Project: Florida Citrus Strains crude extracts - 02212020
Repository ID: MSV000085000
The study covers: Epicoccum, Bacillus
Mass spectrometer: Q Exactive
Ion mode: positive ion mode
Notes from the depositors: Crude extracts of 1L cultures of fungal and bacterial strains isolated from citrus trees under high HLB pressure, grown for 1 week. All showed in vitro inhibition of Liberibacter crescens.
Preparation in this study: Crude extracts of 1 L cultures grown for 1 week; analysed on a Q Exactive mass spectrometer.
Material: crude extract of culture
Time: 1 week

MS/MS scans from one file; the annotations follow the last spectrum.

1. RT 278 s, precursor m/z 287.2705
(81.071, 1)
(89.108, 2)
(98.061, 4)
(100.076, 1)
(105.071, 1)
(112.076, 5) <C6H10NO+>
(120.082, 1)
(121.085, 1)
(121.102, 1)
(130.066, 3)
(144.045, 2)
(158.061, 1)
(163.149, 3)
(210.186, 1)
(228.139, 2)
(238.217, 100) <C15H28NO+ (CH7NO lost)>
(246.132, 3)
(252.233, 16) <C16H30NO+ (H2O + NH3 lost)>
(255.153, 1)
(256.228, 52) <C15H30NO2+ (CH5N lost)>
(269.260, 18) <C16H33N2O+ (H2O lost)>
(270.150, 2)
(270.244, 9) <C16H32NO2+ (NH3 lost)>
(287.270, 71) <C16H35N2O2+ precursor>
2. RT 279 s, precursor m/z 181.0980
(81.071, 1)
(84.045, 1) <C4H6NO+ (C5H7NO lost)>
(93.071, 1) <C7H9+ (C2H4N2O2 lost)>
(95.086, 1) <C7H11+ (C2H2N2O2 lost)>
(97.077, 1) <C5H9N2+ (C4H4O2 lost)>
(107.086, 1) <C8H11+ (CH2N2O2 lost)>
(111.056, 1) <C5H7N2O+ (C4H6O lost)>
(111.092, 3) <C6H11N2+ (C3H2O2 lost)>
(111.969, 1)
(121.066, 3) <C8H9O+ (CH4N2O lost)>
(121.102, 3)
(122.069, 8)
(123.056, 1) <C6H7N2O+ (C3H6O lost)>
(123.081, 14) <C8H11O+ (CH2N2O lost)>
(123.117, 1)
(125.072, 10) <C6H9N2O+ (C3H4O lost)>
(136.113, 1)
(139.051, 2) <C6H7N2O2+ (C3H6 lost)>
(145.102, 1)
(152.083, 1)
(153.066, 1) <C7H9N2O2+ (C2H4 lost)>
(153.103, 5) <C8H13N2O+ (CO lost)>
(153.139, 4)
(163.088, 1) <C9H11N2O+ (H2O lost)>
(163.112, 1)
(163.124, 4)
(166.111, 3)
(181.098, 100) <C9H13N2O2+ precursor>
3. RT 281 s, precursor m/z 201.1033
(81.071, 1)
(86.097, 5)
(87.056, 1)
(91.055, 2)
(108.045, 1)
(118.066, 1)
(128.107, 1)
(130.066, 2)
(132.081, 11) <C9H10N+ (C3H3NO lost)>
(142.066, 1)
(145.102, 1)
(153.103, 1)
(156.081, 2)
(157.077, 1)
(158.085, 5)
(159.092, 60) <C10H11N2+ (C2H2O lost)>
(160.076, 3) <C10H10NO+ (C2H3N lost)>
(173.129, 3)
(183.092, 2)
(184.076, 2)
(186.079, 3)
(201.103, 100) <C12H13N2O+ precursor>
4. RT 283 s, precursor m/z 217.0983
(91.055, 4) <C7H7+>
(100.040, 69) <C4H6NO2+>
(105.071, 2)
(117.058, 14) <C8H7N+•>
(118.066, 32) <C8H8N+ (C4H5NO2 lost)>
(130.066, 18) <C9H8N+ (C3H5NO2 lost)>
(132.044, 1)
(132.081, 28) <C9H10N+ (C3H3NO2 lost)>
(144.045, 4) <C9H6NO+ (C3H7NO lost)>
(144.081, 6) <C10H10N+ (C2H3NO2 lost)>
(146.060, 2)
(147.056, 1)
(157.077, 29) <C10H9N2+ (C2H4O2 lost)>
(158.061, 25) <C10H8NO+ (C2H5NO lost)>
(158.083, 4)
(159.118, 1)
(171.092, 5) <C11H11N2+ (CH2O2 lost)>
(172.040, 1)
(172.076, 2)
(172.113, 1)
(173.108, 25) <C11H13N2+ (CO2 lost)>
(175.087, 53) <C10H11N2O+ (C2H2O lost)>
(189.066, 1)
(189.102, 1)
(199.087, 5) <C12H11N2O+ (H2O lost)>
(199.124, 5)
(200.035, 5)
(217.098, 100) <C12H13N2O2+ precursor>
5. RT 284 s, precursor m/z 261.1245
(86.097, 3)
(91.055, 3)
(98.061, 20) <C5H8NO+>
(105.071, 1)
(107.050, 23) <C7H7O+>
(113.072, 4) <C5H9N2O+>
(119.050, 3) <C8H7O+>
(120.081, 7)
(136.076, 100) <C8H10NO+>
(147.045, 6) <C9H7O2+>
(154.074, 6)
(155.082, 17) <C7H11N2O2+>
(185.075, 2)
(186.092, 2)
(188.108, 3) <C12H14NO+ (C2H3NO2 lost)>
(188.144, 2)
(213.070, 2)
(215.118, 1)
(229.098, 2)
(233.129, 10) <C13H17N2O2+ (CO lost)>
(233.164, 1)
(261.124, 99) <C14H17N2O3+ precursor>
6. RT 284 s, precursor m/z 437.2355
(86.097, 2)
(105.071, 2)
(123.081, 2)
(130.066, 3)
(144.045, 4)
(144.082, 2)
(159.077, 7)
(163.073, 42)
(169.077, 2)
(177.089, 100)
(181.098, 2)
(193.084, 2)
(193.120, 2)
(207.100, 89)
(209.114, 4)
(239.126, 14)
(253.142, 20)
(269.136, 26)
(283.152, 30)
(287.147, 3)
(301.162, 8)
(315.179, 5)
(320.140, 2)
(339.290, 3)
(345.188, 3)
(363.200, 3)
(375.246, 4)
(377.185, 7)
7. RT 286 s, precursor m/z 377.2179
(144.045, 1)
(163.073, 40) <C6H7N6+>
(177.089, 100) <C7H9N6+>
(207.100, 79) <C8H11N6O+>
(239.126, 11) <C8H19N2O6+>
(253.142, 4) <C9H21N2O6+>
(269.137, 13)
(277.134, 2)
(283.152, 19) <C11H19N6O3+ (C3H10O3 lost)>
(287.147, 1)
(301.163, 2)
(315.177, 1)
(359.254, 2)
8. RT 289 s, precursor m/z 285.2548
(81.071, 3)
(95.086, 6) <C7H11+>
(105.071, 1)
(109.102, 1)
(142.123, 4)
(151.149, 4)
(161.133, 2)
(179.144, 4)
(197.154, 1)
(211.124, 1)
(224.095, 1)
(226.143, 4)
(236.202, 3)
(239.119, 6)
(254.212, 100) <C15H28NO2+ (CH5N lost)>
(267.244, 2)
(268.228, 17) <C16H30NO2+ (NH3 lost)>
(285.254, 57) <C16H33N2O2+ precursor>
9. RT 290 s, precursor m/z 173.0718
(91.055, 1)
(95.086, 2)
(118.024, 3)
(118.066, 24) <C8H8N+ (C2HNO lost)>
(122.020, 6)
(127.029, 6)
(128.050, 2)
(130.066, 69) <C9H8N+ (HNCO lost)>
(131.061, 15) <C8H7N2+ (C2H2O lost)>
(132.004, 2)
(142.053, 2)
(145.077, 100) <C9H9N2+ (CO lost)>
(146.061, 26) <C9H8NO+ (HCN lost)>
(150.015, 10)
(150.045, 1)
(156.045, 8) <C10H6NO+ (NH3 lost)>
(173.072, 68) <C10H9N2O+ precursor>
10. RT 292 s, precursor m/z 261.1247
(86.097, 2)
(91.055, 3)
(98.061, 18) <C5H8NO+>
(105.071, 4)
(106.074, 2)
(107.050, 24) <C7H7O+>
(113.072, 4) <C5H9N2O+>
(115.087, 1)
(119.050, 4) <C8H7O+>
(120.081, 5)
(123.081, 1)
(133.077, 2)
(136.076, 98) <C8H10NO+>
(144.081, 1)
(147.045, 6) <C9H7O2+>
(154.074, 6)
(155.082, 16) <C7H11N2O2+>
(187.124, 2)
(188.108, 3) <C12H14NO+ (C2H3NO2 lost)>
(188.144, 1)
(191.082, 3)
(215.119, 2)
(216.139, 1)
(233.129, 10) <C13H17N2O2+ (CO lost)>
(233.164, 1)
(243.060, 1)
(243.113, 1)
(261.124, 100) <C14H17N2O3+ precursor>
11. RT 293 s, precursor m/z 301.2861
(86.097, 5) <C5H12N+>
(98.061, 8) <C5H8NO+>
(103.124, 7) <C5H15N2+>
(112.076, 5) <C6H10NO+>
(163.148, 2)
(210.186, 2)
(238.217, 96) <C15H28NO+ (C2H9NO lost)>
(256.228, 81) <C15H30NO2+ (C2H7N lost)>
(283.275, 14) <C17H35N2O+ (H2O lost)>
(301.286, 100) <C17H37N2O2+ precursor>
12. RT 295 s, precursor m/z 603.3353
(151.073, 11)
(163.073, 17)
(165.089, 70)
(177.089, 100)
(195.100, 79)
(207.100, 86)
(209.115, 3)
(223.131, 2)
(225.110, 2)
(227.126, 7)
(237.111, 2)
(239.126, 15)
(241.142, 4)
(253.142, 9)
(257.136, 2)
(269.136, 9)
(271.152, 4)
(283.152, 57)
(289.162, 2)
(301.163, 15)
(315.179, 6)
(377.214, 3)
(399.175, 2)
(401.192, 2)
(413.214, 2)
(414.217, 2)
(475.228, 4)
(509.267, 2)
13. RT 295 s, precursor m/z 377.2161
(163.073, 36)
(177.089, 100)
(207.099, 72)
(239.126, 9) <C8H19N2O6+>
(253.141, 4) <C9H21N2O6+>
(269.136, 11)
(283.152, 17) <C11H19N6O3+ (C3H10O3 lost)>
(301.163, 2) <C11H21N6O4+ (C3H8O2 lost)>
14. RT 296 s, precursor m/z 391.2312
(177.089, 100)
(207.100, 60)
(253.141, 4) <C9H21N2O6+>
(283.152, 23)
(329.194, 1) <C13H25N6O4+ (C2H6O2 lost)>
15. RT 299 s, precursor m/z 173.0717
(91.055, 1)
(95.086, 1)
(97.066, 1)
(99.004, 2)
(118.066, 25) <C8H8N+ (C2HNO lost)>
(122.020, 10)
(128.050, 2)
(130.066, 72) <C9H8N+ (HNCO lost)>
(131.061, 14) <C8H7N2+ (C2H2O lost)>
(132.004, 3)
(145.077, 100) <C9H9N2+ (CO lost)>
(146.061, 26) <C9H8NO+ (HCN lost)>
(150.015, 16)
(156.045, 8) <C10H6NO+ (NH3 lost)>
(173.071, 79) <C10H9N2O+ precursor>
16. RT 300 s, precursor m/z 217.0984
(83.086, 2)
(91.055, 2)
(100.040, 100) <C4H6NO2+>
(105.070, 2)
(118.066, 47) <C8H8N+ (C4H5NO2 lost)>
(130.066, 27) <C9H8N+ (C3H5NO2 lost)>
(132.045, 1)
(132.081, 1)
(135.117, 2)
(144.045, 7) <C9H6NO+ (C3H7NO lost)>
(144.081, 4)
(157.077, 40) <C10H9N2+ (C2H4O2 lost)>
(157.102, 1)
(158.061, 34) <C10H8NO+ (C2H5NO lost)>
(159.118, 1)
(171.092, 8) <C11H11N2+ (CH2O2 lost)>
(172.040, 1)
(174.032, 2)
(175.087, 71) <C10H11N2O+ (C2H2O lost)>
(176.071, 4) <C10H10NO2+ (C2H3N lost)>
(189.103, 2)
(199.087, 6) <C12H11N2O+ (H2O lost)>
(199.125, 3)
(200.035, 5)
(217.098, 12) <C12H13N2O2+ precursor>
17. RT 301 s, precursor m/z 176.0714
(89.039, 2)
(105.071, 1)
(116.050, 6) <C8H6N+ (C2H4O2 lost)>
(117.058, 19) <C8H7N+•>
(118.066, 33) <C8H8N+ (C2H2O2 lost)>
(120.081, 1)
(130.066, 43) <C9H8N+ (CH2O2 lost)>
(132.081, 29) <C9H10N+ (CO2 lost)>
(134.061, 5) <C8H8NO+ (C2H2O lost)>
(144.045, 100) <C9H6NO+ (CH4O lost)>
(148.076, 1)
(158.061, 26) <C10H8NO+ (H2O lost)>
(162.055, 49) <C9H8NO2+ (CH2 lost)>
(176.071, 48) <C10H10NO2+ precursor>
18. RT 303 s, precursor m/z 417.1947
(144.045, 2)
(259.087, 1)
(273.103, 3)
(286.098, 19) <C18H12N3O+>
(287.082, 100) <C18H11N2O2+>
(304.109, 1)
(372.172, 10) <C23H22N3O2+ (CH3NO lost)>
(400.167, 3)
(417.192, 11) <C24H25N4O3+ precursor>
19. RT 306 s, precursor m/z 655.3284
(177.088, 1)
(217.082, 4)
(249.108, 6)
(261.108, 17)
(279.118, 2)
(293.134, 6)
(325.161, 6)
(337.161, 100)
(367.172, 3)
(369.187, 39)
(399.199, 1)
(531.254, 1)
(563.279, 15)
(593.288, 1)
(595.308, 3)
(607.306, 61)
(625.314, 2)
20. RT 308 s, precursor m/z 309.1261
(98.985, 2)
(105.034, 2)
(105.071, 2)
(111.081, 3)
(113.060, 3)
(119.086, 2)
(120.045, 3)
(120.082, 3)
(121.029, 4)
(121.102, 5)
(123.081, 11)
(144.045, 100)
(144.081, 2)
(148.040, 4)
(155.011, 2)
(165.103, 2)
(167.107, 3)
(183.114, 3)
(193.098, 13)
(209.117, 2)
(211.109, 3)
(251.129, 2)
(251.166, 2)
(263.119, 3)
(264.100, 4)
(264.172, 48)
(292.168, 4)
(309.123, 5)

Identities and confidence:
1 (287.2705): Ion C16H35N2O2+, likely [M+H]+ of C16H34N2O2; structure open.
2 (181.0980): Ion formula C9H13N2O2+; adduct and structure open.
3 (201.1033): Ion formula C12H13N2O+; adduct and structure open.
4 (217.0983): Ion formula C12H13N2O2+; adduct and structure open.
5 (261.1245): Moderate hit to cyclo(tyrosyl-prolyl), O=C1C(Cc2ccc(O)cc2)N=C(O)C2CCCN12; C14H16N2O3 as [M+H]+. The formula is firmer than the structure. Class: Carboxylic acids and derivatives.
6 (437.2355): No confident match or formula.
7 (377.2179): C14H28N6O6, seen as [M+H]+; assigned to COCN(CO)c1nc(N(COC)COC)nc(N(COC)COC)n1. Likely class: Organonitrogen compounds.
Chance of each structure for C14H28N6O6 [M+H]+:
  0.95 COCN(CO)c1nc(N(COC)COC)nc(N(COC)COC)n1
  0.05 not listed
8 (285.2548): Ion C16H33N2O2+, likely [M+H]+ of C16H32N2O2; structure open.
9 (173.0718): Ion formula C10H9N2O+; adduct and structure open.
10 (261.1247): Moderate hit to cyclo(tyrosyl-prolyl), O=C1C(Cc2ccc(O)cc2)N=C(O)C2CCCN12; C14H16N2O3 as [M+H]+. The formula is firmer than the structure. Compound class: Organic acids and derivatives > Carboxylic acids and derivatives.
11 (301.2861): Ion C17H37N2O2+, likely [M+H]+ of C17H36N2O2; structure open.
12 (603.3353): No confident match or formula.
13 (377.2161): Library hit: COCN(CO)c1nc(N(COC)COC)nc(N(COC)COC)n1; C14H28N6O6; [M+H]+.
14 (391.2312): Level 2: Hexa(methoxymethyl)melamine | C15H30N6O6 | [M+H]+ | COCN(COC)c1nc(N(COC)COC)nc(N(COC)COC)n1. Belongs to Organonitrogen compounds.
15 (173.0717): Ion formula C10H9N2O+; adduct and structure open.
16 (217.0984): Ion formula C12H13N2O2+; adduct and structure open.
17 (176.0714): Ion C10H10NO2+, likely [M+H]+ of C10H9NO2; structure open. Likely class: Indoles and derivatives.
18 (417.1947): Ion formula C24H25N4O3+; adduct and structure open.
19 (655.3284): Not annotated.
20 (309.1261): No confident match or formula.
